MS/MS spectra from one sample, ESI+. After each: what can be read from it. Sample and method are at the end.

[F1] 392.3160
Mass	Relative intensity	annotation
81.070	222	C6H9+
95.086	208	C7H11+
107.086	170	C8H11+
109.101	223	C8H13+
121.101	176	C9H13+
135.117	227	C10H15+
147.117	250	C11H15+
149.023	289	C8H5O3+
149.133	221	C11H17+
161.132	204	C12H17+
163.148	151	C12H19+
215.179	181	C16H23+
247.169	169	C16H23O2+
357.279	899	C24H37O2+ (loss of H2O + NH3)
358.282	232
374.305	999	C24H40NO2+ (loss of H2O)
375.309	274
392.316	300	precursor
ID: The ion is C24H42NO3+. RT = 233 s

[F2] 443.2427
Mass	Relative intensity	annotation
81.034	174	C5H5O+
95.049	999	C6H7O+
97.101	146	C7H13+
107.086	170	C8H11+
119.086	145	C9H11+
121.101	113	C9H13+
145.065	112	C10H9O+
173.096	136	C12H13O+
185.096	124	C13H13O+
237.127	121	C17H17O+
257.117	111	C16H17O3+
305.154	220
361.217	150	C25H29O2+ (loss of CH6O4)
379.227	131	C25H31O3+ (loss of CH2O2 + H2O)
389.211	274	C26H29O3+ (loss of 3 H2O)
407.222	366	C26H31O4+ (loss of 2 H2O)
425.232	115	C26H33O5+ (loss of H2O)
443.242	154	precursor
ID: The ion is C26H35O6+. RT = 235 s

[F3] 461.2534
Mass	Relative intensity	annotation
59.050	194	C3H7O+
81.034	153	C5H5O+
83.086	113	C6H11+
95.049	999	C6H7O+
99.044	193	C5H7O2+
107.086	113	C8H11+
119.086	136	C9H11+
121.101	122	C9H13+
133.101	138	C10H13+
171.080	110	C12H11O+
173.096	102	C12H13O+
185.096	128	C13H13O+
211.112	101	C15H15O+
237.128	132	C17H17O+
305.154	105
361.217	106	C25H29O2+
389.211	292	C26H29O3+ (loss of H8O4)
407.222	277	C26H31O4+ (loss of 3 H2O)
ID: The ion is C26H37O7+. RT = 237 s

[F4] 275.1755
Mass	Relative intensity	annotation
69.070	57	C5H9+
81.070	115	C6H9+
91.055	46	C7H7+
95.085	62	C7H11+
122.097	356	C8H12N+
124.076	110	C7H10NO+
124.112	348	C8H14N+
126.091	56	C7H12NO+
135.117	44	C10H15+
147.117	61	C11H15+
150.092	999	C9H12NO+
151.095	93
152.107	811	C9H14NO+
153.111	62
195.229	48
216.887	52
247.180	131	C15H23N2O+ (loss of CO)
275.175	150	precursor
ID: The ion is C16H23N2O2+. RT = 237 s

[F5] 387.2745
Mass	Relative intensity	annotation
67.055	204	C5H7+
71.086	231	C5H11+
81.070	286	C6H9+
93.070	184	C7H9+
95.086	245	C7H11+
99.081	171	C6H11O+
107.086	265	C8H11+
109.101	241	C8H13+
119.086	167	C9H11+
121.101	167	C9H13+
123.081	152	C8H11O+
135.117	156	C10H15+
145.102	219	C11H13+
151.112	194	C10H15O+
160.076	497
277.216	708	C18H29O2+
295.227	999	C18H31O3+ (loss of C3H8O3)
296.230	249
ID: C21H39O6+; most likely C21H38O6 as [M+H]+. No structure assigned. RT = 239 s

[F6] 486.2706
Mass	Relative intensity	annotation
91.890	141
95.085	115	C7H11+
99.044	143	C5H7O2+
109.101	123	C8H13+
137.096	374	C9H13O+
145.101	165	C11H13+
147.081	123	C10H11O+
149.096	115	C10H13O+
161.096	781	C11H13O+
163.112	245	C11H15O+
165.091	999	C10H13O2+
179.107	110	C11H15O2+
189.091	281	C12H13O2+
191.107	126	C12H15O2+
207.102	703	C12H15O3+
208.105	123
209.117	105	C12H17O3+
227.128	113	C12H19O4+
ID: C24H40NO9+; most likely C24H36O9 as [M+NH4]+. No structure assigned. RT = 241 s

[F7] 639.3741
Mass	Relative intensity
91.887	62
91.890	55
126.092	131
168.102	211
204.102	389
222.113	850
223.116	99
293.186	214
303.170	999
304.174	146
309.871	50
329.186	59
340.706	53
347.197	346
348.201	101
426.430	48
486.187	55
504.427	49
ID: Unknown. RT = 241 s

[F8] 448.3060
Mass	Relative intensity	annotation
76.040	161	C2H6NO2+
81.070	284	C6H9+
93.070	152	C7H9+
95.086	205	C7H11+
107.086	206	C8H11+
133.102	181	C10H13+
145.101	693	C11H13+
149.133	276	C11H17+
159.117	158	C12H15+
199.149	179	C15H19+
213.164	170	C16H21+
309.258	999	C23H33+
310.261	259
337.253	234	C24H33O+
355.263	592	C24H35O2+ (loss of C2H7NO3)
356.266	143
430.295	237	C26H40NO4+ (loss of H2O)
448.307	266	precursor
ID: The ion is C26H42NO5+. Likely class: Steroids and steroid derivatives. RT = 250 s

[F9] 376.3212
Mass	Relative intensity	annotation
81.070	438	C6H9+
83.086	185	C6H11+
95.086	555	C7H11+
107.086	258	C8H11+
109.101	350	C8H13+
121.101	358	C9H13+
123.117	140	C9H15+
135.117	500	C10H15+
149.133	603	C11H17+
163.148	402	C12H19+
177.164	205	C13H21+
195.138	222	C12H19O2+
209.154	126	C13H21O2+
249.185	219	C16H25O2+
263.200	139	C17H27O2+
359.294	576	C24H39O2+ (loss of NH3)
360.298	151
376.321	999	precursor
ID: The ion is C24H42NO2+. RT = 253 s

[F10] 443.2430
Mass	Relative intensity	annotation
67.055	125	C5H7+
81.034	163	C5H5O+
81.070	220	C6H9+
95.049	999	C6H7O+
95.086	222	C7H11+
99.044	191	C5H7O2+
99.081	163	C6H11O+
107.086	165	C8H11+
119.086	138	C9H11+
121.101	160	C9H13+
133.102	166	C10H13+
149.096	142	C10H13O+
161.096	135	C11H13O+
161.132	121	C12H17+
171.081	122	C12H11O+
389.211	254	C26H29O3+ (loss of 3 H2O)
407.222	215	C26H31O4+ (loss of 2 H2O)
443.243	179	precursor
ID: The ion is C26H35O6+. RT = 256 s

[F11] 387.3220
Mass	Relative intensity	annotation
70.065	182	C4H8N+
81.070	46	C6H9+
89.060	43
95.086	40	C7H11+
97.065	58	C6H9O+
107.086	80	C8H11+
111.081	42	C7H11O+
115.087	999	C5H11N2O+
116.071	93	C5H10NO2+
116.090	37
279.231	39
333.290	37
351.301	98	C21H39N2O2+ (loss of 2 H2O)
353.248	77
369.311	161	C21H41N2O3+ (loss of H2O)
370.314	39
371.258	92
387.321	83	precursor
ID: The ion is C21H43N2O4+. RT = 270 s

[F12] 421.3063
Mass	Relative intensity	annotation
67.055	193	C5H7+
81.070	246	C6H9+
95.086	179	C7H11+
107.086	146	C8H11+
109.101	170	C8H13+
114.091	611	C6H12NO+
129.070	161	C10H9+
131.118	336	C6H15N2O+
147.081	295	C10H11O+
149.096	151	C10H13O+
163.076	127	C10H11O2+
175.076	195	C11H11O2+
175.112	178	C12H15O+
227.179	126	C17H23+
273.184	196	C18H25O2+
344.258	173	C22H34NO2+ (loss of C2H7NO2)
403.295	999	C24H39N2O3+ (loss of H2O)
404.298	238
ID: C24H41N2O4+; most likely C24H40N2O4 as [M+H]+. No structure assigned. RT = 272 s

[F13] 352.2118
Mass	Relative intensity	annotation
69.070	24
81.070	20
93.070	20
139.112	20
147.081	29
179.070	195	C10H11O3+
180.074	30
191.070	40	C11H11O3+
219.102	82	C13H15O3+
299.164	30
317.175	999	C19H25O4+ (loss of H2O + NH3)
318.178	223
335.185	29
ID: C19H30NO5+; most likely C19H26O5 as [M+NH4]+. No structure assigned. RT = 276 s

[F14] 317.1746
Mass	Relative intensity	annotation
55.055	107	C4H7+
67.055	106	C5H7+
69.070	176	C5H9+
81.070	240	C6H9+
83.086	220	C6H11+
95.086	213	C7H11+
97.065	96	C6H9O+
97.101	175	C7H13+
109.101	145	C8H13+
111.117	95	C8H15+
119.086	108	C9H11+
123.117	104	C9H15+
133.065	167	C9H9O+
161.060	104	C10H9O2+
179.071	984	C10H11O3+
180.074	116
219.101	253	C13H15O3+ (loss of C6H10O)
317.175	999	precursor
ID: The ion is C19H25O4+. RT = 276 s

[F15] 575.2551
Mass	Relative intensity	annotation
79.054	82	C6H7+
91.054	123	C7H7+
109.045	247	C7H6F+
250.102	137	C17H13FN+
254.098	68
280.149	96	C19H19FN+
292.077	214
292.150	68	C20H19FN+
294.129	260
295.133	67
296.145	124
306.129	105
308.144	999
309.148	252
436.192	94
438.207	261
439.211	123
440.223	127
ID: C33H36FN2O6+; most likely C33H35FN2O6 as [M+H]+. No structure assigned. RT = 289 s.
Structure candidates for C33H35FN2O6 [M+H]+, most likely first: CC(C)C1(C(=O)Nc2ccccc2)C(=O)N(CCC(O)CC(O)CC(=O)O)C(c2ccc(F)cc2)=C1c1ccccc1, p=0.30; CC(C)c1c(C(=O)Nc2ccccc2)c(-c2ccccc2O)c(-c2ccc(F)cc2)n1CCC(O)CC(O)CC(=O)O (in silico), p=0.03; other, p=0.67

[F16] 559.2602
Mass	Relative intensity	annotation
238.103	29
250.103	430	C17H13FN+
251.106	70
276.118	129	C19H15FN+
277.122	29
292.150	235	C20H19FN+
293.153	50
294.166	44	C20H21FN+
318.165	35
362.155	52
380.166	97
422.213	120
423.216	34
440.223	999
441.227	288
442.230	28
466.202	78
467.206	31
ID: C33H36FN2O5+; most likely C33H35FN2O5 as [M+H]+. No structure assigned. Likely class: Pyrroles. RT = 289 s

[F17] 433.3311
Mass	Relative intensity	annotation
76.040	100
81.070	106	C6H9+
85.065	97	C5H9O+
95.086	108	C7H11+
107.086	110	C8H11+
119.086	201	C9H11+
135.081	121	C9H11O+
135.117	95	C10H15+
147.117	158	C11H15+
159.117	105	C12H15+
161.133	278	C12H17+
255.211	473	C19H27+
256.215	106
273.221	999	C19H29O+
274.225	233
357.279	95
415.320	187
416.320	116
ID: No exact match. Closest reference: Tigogenin, CC1CCC2(OC1)OC1CC3C4CCC5CC(O)CCC5(C)C4CCC3(C)C1C2C ([M+H]+ 417.3363), shifted by +15.9949 (+O). Likely C27H44O4, observed as [M+H]+. The formula is firmer than the structure. RT = 303 s

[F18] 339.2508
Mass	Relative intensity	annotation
57.070	152	C4H9+
69.070	191	C5H9+
71.086	159	C5H11+
83.086	134	C6H11+
85.101	126	C6H13+
89.060	609
90.977	96
91.889	117
95.086	185	C7H11+
97.101	158	C7H13+
119.086	74	C9H11+
121.102	83	C9H13+
133.086	191
133.101	82	C10H13+
135.117	97	C10H15+
195.123	181
321.261	254
339.251	999	precursor
ID: C18H36NaO4+; most likely C18H36O4 as [M+Na]+. No structure assigned. RT = 304 s

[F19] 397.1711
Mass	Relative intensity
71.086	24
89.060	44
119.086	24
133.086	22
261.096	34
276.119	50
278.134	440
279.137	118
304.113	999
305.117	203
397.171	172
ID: No confident match or formula. RT = 328 s

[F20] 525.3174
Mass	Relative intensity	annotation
67.055	199	C5H7+
69.070	311	C5H9+
81.070	517	C6H9+
86.097	158	C5H12N+
93.070	226	C7H9+
95.086	373	C7H11+
104.107	947	C5H14NO+
107.086	212	C8H11+
109.101	176	C8H13+
120.081	179	C8H10N+
121.101	271	C9H13+
133.101	168	C10H13+
135.117	259	C10H15+
166.087	194	C9H12NO2+
184.074	999	C9H12O4+•
187.149	153	C14H19+
251.200	209	C16H27O2+
479.311	286	C26H43N2O6+ (loss of CH2O2)
ID: C27H45N2O8+ fits the precursor and fragments; [M+H]+ of C27H44N2O8. Structure not assigned. RT = 348 s

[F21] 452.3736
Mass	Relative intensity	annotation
69.070	138	C5H9+
81.070	170	C6H9+
85.029	267	C4H5O2+
89.060	136
95.086	289	C7H11+
97.101	129	C7H13+
105.070	193	C8H9+
107.086	142	C8H11+
109.101	147	C8H13+
123.117	144	C9H15+
133.102	128	C10H13+
135.117	283	C10H15+
147.117	221	C11H15+
149.133	187	C11H17+
161.133	170	C12H17+
173.133	121	C13H17+
399.326	999	C27H43O2+ (loss of 2 H2O + NH3)
400.329	284
ID: C27H50NO4+; most likely C27H46O4 as [M+NH4]+. No structure assigned. RT = 348 s.
Structure candidates for C27H46O4 [M+NH4]+, most likely first: 3beta,7beta-Dihydroxy-5beta-cholestan-26-oic acid, CC(CCCC(C)C1CCC2C3C(O)CC4CC(O)CCC4(C)C3CCC12C)C(=O)O, p=0.29; 3beta,12alpha-Dihydroxy-5beta-cholestan-26-oic acid, CC(CCCC(C)C1CCC2C3CCC4CC(O)CCC4(C)C3CC(O)C12C)C(=O)O, p=0.10; other, p=0.61

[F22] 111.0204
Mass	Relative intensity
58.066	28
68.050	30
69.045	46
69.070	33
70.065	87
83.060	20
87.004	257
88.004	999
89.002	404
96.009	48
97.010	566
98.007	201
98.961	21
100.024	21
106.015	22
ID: Not annotated. RT = 368 s

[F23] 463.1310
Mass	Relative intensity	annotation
69.070	58	C5H9+
73.047	73
81.070	81	C6H9+
90.977	79
91.057	114	C4H11S+
95.086	85	C7H11+
109.101	58	C8H13+
149.045	51
149.096	269	C10H13O+
165.091	999	C10H13O2+
166.094	111
167.056	115
205.123	65
223.064	343
225.043	219
281.052	74	C16H7F2N2O+
299.062	348	C16H13NO3S+•
300.063	88
ID: The ion is C23H22F3N2O3S+. RT = 383 s

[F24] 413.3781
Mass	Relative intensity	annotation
119.086	48	C9H11+
149.096	999	C10H13O+
150.100	97
175.112	88	C12H15O+
189.128	906	C13H17O+
190.131	123
203.144	60	C14H19O+
413.378	47	precursor
ID: The ion is C29H49O+. RT = 395 s

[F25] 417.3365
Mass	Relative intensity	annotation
69.070	143	C5H9+
95.086	60	C7H11+
97.065	58	C6H9O+
109.101	53	C8H13+
121.102	61	C9H13+
123.081	52
145.102	67	C11H13+
147.117	139	C11H15+
149.024	65
151.075	53
159.117	82	C12H15+
161.132	176	C12H17+
173.133	118	C13H17+
255.211	839	C19H27+
256.214	177
273.221	999	C19H29O+
274.225	183
417.337	332	precursor
ID: [M+H]+ of C27H44O3. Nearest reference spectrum Tigogenin, CC1CCC2(OC1)OC1CC3C4CCC5CC(O)CCC5(C)C4CCC3(C)C1C2C; the fit is partial, so an isomer is as likely. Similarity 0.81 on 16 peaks. RT = 425 s

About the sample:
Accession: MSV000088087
